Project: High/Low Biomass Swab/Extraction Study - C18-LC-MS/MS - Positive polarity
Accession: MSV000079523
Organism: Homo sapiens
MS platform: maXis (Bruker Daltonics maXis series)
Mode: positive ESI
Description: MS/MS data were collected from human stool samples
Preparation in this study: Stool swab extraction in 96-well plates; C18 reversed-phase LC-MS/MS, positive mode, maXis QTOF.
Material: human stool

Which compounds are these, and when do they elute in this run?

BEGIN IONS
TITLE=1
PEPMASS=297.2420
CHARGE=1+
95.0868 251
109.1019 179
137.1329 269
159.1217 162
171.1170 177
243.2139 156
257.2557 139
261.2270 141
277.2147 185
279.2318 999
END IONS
Composition C18H33O3+; not identified further. Estimated probability 0.99. Elutes at 4.9 min.
Fragment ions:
95.0868 C7H11+
109.1019 C8H13+
137.1329 C10H17+
279.2318 C18H31O2+ loss of H2O

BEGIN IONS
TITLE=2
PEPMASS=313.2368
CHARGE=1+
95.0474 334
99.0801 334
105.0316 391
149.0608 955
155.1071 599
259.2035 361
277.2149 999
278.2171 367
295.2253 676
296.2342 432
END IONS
Tentative composition C18H33O4+. Estimated probability 0.77. Elutes at 4.3 min.
Fragment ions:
99.0801 C6H11O+
149.0608 C9H9O2+
155.1071 C9H15O2+
259.2035 C18H27O+ loss of 3 H2O
277.2149 C18H29O2+ loss of 2 H2O
295.2253 C18H31O3+ loss of H2O

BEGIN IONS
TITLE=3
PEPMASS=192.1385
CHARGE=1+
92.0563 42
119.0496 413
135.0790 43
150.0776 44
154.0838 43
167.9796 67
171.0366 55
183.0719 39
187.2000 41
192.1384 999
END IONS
Composition C12H18NO+; not identified further. Estimated probability 0.99. Elutes at 4.4 min.
Fragment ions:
119.0496 C8H7O+ loss of C4H11N
192.1384 C12H18NO+ precursor

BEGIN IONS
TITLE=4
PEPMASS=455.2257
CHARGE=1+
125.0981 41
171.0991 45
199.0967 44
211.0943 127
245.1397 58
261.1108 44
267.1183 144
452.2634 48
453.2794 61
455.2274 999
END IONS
Tentative composition C21H36NaO9+. Elutes at 4.4 min.
Fragment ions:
171.0991 C7H16NaO3+
199.0967 C10H15O4+
211.0943 C9H16NaO4+
245.1397 C12H21O5+
261.1108 C13H18NaO4+
267.1183 C12H20NaO5+
455.2274 C21H36NaO9+ precursor

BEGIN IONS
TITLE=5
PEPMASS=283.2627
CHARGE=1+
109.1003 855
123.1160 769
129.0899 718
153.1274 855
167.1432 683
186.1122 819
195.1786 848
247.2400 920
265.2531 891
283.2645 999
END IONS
Composition C18H35O2+; not identified further. Estimated probability 0.97. Elutes at 7.8 min.
Fragment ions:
109.1003 C8H13+
123.1160 C9H15+
129.0899 C7H13O2+
153.1274 C10H17O+
167.1432 C11H19O+
247.2400 C18H31+ loss of 2 H2O
265.2531 C18H33O+ loss of H2O
283.2645 C18H35O2+ precursor

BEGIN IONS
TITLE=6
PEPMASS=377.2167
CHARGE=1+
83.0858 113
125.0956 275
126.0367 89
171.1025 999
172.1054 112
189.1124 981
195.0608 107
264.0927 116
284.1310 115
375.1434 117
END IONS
Composition C18H33O8+; not identified further. Estimated probability 0.93. Elutes at 3.3 min.
Fragment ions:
83.0858 C6H11+
125.0956 C8H13O+
171.1025 C9H15O3+
189.1124 C9H17O4+

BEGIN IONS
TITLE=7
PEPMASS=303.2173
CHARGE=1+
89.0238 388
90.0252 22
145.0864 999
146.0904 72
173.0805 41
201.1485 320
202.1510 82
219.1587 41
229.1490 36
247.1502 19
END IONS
Likely formula C16H30O5 ([M+H]+, ion C16H31O5+). Estimated probability 0.97. Elutes at 6.9 min.
Candidates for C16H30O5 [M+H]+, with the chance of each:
dibutyl 2-butoxybutanedioate, CCCCOC(=O)CC(OCCCC)C(=O)OCCCC: 0.50
bis(2-methylpropyl) 2-(2-methylpropoxy)butanedioate, CC(C)COC(=O)CC(OCC(C)C)C(=O)OCC(C)C: 0.15
other: 0.35
Fragment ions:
89.0238 C3H5O3+
145.0864 C7H13O3+
173.0805 C8H13O4+
201.1485 C11H21O3+
219.1587 C11H23O4+ loss of C5H8O

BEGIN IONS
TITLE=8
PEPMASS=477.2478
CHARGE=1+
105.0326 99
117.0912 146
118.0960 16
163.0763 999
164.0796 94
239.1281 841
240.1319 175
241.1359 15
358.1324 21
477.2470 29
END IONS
Composition C26H37O8+; not identified further. Estimated probability 0.99. Elutes at 4.2 min.
Fragment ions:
105.0326 C7H5O+
117.0912 C6H13O2+
163.0763 C10H11O2+
239.1281 C13H19O4+
477.2470 C26H37O8+ precursor

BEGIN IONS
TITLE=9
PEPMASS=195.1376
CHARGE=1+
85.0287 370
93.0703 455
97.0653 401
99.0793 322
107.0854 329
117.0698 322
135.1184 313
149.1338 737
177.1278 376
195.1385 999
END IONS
Composition C12H19O2+; not identified further. Estimated probability 0.99. Elutes at 4.2 min.
Fragment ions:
85.0287 C4H5O2+
93.0703 C7H9+
97.0653 C6H9O+ loss of C6H10O
99.0793 C6H11O+ loss of C6H8O
107.0854 C8H11+ loss of C4H8O2
117.0698 C9H9+ loss of C3H10O2
135.1184 C10H15+ loss of C2H4O2
149.1338 C11H17+ loss of CH2O2
177.1278 C12H17O+ loss of H2O
195.1385 C12H19O2+ precursor

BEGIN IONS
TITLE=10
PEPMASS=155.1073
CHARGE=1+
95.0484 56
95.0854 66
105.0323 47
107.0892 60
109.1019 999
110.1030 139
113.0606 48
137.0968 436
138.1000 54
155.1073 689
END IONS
Likely formula C9H14O2 ([M+H]+, ion C9H15O2+). Estimated probability 0.96. Elutes at 4.4 min.
Candidates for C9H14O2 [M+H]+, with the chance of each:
2-nonen-4-olide, CCCCCC1C=CC(=O)O1: 0.25
2-butan-2-yl-2,3-dihydropyran-6-one, CCC(C)C1CC=CC(=O)O1: 0.05
2-butyl-3-methyl-2H-furan-5-one, CCCCC1OC(=O)C=C1C: 0.03
other: 0.67
Fragment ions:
95.0484 C6H7O+ loss of C3H8O
95.0854 C7H11+ loss of C2H4O2
109.1019 C8H13+ loss of CH2O2
113.0606 C6H9O2+ loss of C3H6
137.0968 C9H13O+ loss of H2O

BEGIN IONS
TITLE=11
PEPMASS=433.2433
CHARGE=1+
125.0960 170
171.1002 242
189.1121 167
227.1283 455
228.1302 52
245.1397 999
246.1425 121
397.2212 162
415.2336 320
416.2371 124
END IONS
Tentative composition C21H37O9+. Elutes at 4.4 min.
Fragment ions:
125.0960 C8H13O+
171.1002 C9H15O3+
189.1121 C9H17O4+
227.1283 C12H19O4+
245.1397 C12H21O5+
397.2212 C21H33O7+ loss of 2 H2O
415.2336 C21H35O8+ loss of H2O

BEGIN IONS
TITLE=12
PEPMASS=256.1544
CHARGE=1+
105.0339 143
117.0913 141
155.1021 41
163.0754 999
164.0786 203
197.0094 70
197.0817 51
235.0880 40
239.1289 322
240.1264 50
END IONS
Composition C13H22NO4+; not identified further. Likely class: Benzene and substituted derivatives. Estimated probability 1.00. Elutes at 4.2 min.
Fragment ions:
105.0339 C7H5O+
117.0913 C6H13O2+
163.0754 C10H11O2+ loss of C3H11NO2
197.0817 C10H13O4+ loss of C3H9N
239.1289 C13H19O4+ loss of NH3

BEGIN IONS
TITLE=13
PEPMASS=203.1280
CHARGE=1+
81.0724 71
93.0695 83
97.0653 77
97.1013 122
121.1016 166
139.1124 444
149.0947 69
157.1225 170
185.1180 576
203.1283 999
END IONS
Likely formula C10H18O4 ([M+H]+, ion C10H19O4+). Estimated probability 0.92. Elutes at 3.6 min.
Candidates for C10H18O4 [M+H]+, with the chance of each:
Sebacic acid, O=C(O)CCCCCCCCC(=O)O: 0.47
other: 0.53
Fragment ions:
93.0695 C7H9+
97.0653 C6H9O+
97.1013 C7H13+
121.1016 C9H13+ loss of CH6O4
139.1124 C9H15O+ loss of CH2O2 + H2O
157.1225 C9H17O2+ loss of CH2O2
185.1180 C10H17O3+ loss of H2O
203.1283 C10H19O4+ precursor

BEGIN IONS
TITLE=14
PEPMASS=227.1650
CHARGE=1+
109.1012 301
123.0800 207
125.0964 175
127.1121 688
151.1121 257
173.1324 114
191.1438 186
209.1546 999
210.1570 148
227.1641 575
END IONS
Likely formula C13H22O3 ([M+H]+, ion C13H23O3+). Estimated probability 0.88. Elutes at 3.1 min.
Candidates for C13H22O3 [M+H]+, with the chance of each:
6,6-dimethyl-2,5,10-undecanetrione, CC(=O)CCCC(C)(C)C(=O)CCC(C)=O: 0.19
other: 0.81
Fragment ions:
109.1012 C8H13+
123.0800 C8H11O+
125.0964 C8H13O+
127.1121 C8H15O+
151.1121 C10H15O+ loss of C3H8O2
173.1324 C13H17+ loss of 3 H2O
191.1438 C13H19O+ loss of 2 H2O
209.1546 C13H21O2+ loss of H2O
227.1641 C13H23O3+ precursor
